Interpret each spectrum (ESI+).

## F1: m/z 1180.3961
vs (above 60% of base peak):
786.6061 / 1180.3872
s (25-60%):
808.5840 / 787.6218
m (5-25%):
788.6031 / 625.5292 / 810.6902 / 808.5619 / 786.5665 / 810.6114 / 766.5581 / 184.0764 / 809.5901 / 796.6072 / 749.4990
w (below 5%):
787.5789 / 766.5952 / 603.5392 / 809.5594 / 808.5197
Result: Unknown. Retention 415 s.

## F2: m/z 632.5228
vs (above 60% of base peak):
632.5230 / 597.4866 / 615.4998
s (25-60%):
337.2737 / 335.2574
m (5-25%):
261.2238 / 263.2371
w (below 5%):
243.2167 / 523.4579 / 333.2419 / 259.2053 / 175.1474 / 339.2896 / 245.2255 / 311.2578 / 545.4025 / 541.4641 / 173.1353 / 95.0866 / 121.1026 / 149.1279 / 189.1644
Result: Fragments are those of a diacylglycerol. Mass fits DG 18:2_18:3, C39H66O5, as [M+NH4]+. Retention 416 s.

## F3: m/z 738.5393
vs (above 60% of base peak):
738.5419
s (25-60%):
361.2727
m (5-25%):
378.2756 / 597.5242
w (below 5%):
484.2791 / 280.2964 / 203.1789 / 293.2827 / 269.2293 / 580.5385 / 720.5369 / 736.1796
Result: C42H77NO7P+; most likely C42H76NO7P as [M+H]+. No structure assigned. Class: Glycerophospholipids. Confidence 0.99. Retention 417 s.

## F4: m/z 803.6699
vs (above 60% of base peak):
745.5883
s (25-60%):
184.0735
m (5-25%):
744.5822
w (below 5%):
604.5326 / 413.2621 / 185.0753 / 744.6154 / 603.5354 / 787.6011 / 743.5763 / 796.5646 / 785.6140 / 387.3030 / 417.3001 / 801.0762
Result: Not annotated. Retention 418 s.

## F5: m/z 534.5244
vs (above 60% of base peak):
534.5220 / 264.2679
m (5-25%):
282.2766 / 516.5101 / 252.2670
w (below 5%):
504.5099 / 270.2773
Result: Ion formula C35H68NO2+; adduct and structure open. Class: Sphingolipids. Confidence 1.00. Retention 426 s.

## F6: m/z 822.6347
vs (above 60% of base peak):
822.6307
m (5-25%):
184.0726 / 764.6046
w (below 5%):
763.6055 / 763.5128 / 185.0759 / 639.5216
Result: Level 3: PC O-40:5 | C48H88NO7P | [M+H]+. Retention 427 s.

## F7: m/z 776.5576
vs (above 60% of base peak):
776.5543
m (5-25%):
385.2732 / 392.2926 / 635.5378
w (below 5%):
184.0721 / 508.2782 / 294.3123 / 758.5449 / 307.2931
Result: Ion formula C45H79NO7P+; adduct and structure open. Class: Glycerophospholipids. Confidence 1.00. Retention 432 s.

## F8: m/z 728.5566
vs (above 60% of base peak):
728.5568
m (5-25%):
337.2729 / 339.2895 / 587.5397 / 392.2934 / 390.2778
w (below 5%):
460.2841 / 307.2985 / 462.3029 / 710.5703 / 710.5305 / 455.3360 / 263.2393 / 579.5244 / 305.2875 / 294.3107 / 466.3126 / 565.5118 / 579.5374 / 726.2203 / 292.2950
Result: C41H79NO7P+; most likely C41H78NO7P as [M+H]+. No structure assigned. Class: Glycerophospholipids. Confidence 0.98. Retention 434 s.

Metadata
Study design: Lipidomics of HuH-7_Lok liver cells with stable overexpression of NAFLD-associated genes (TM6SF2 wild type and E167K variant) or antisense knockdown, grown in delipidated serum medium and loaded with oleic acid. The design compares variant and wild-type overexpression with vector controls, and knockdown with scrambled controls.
Run type: pooled QC
Method: positive mode QTOF
Dataset: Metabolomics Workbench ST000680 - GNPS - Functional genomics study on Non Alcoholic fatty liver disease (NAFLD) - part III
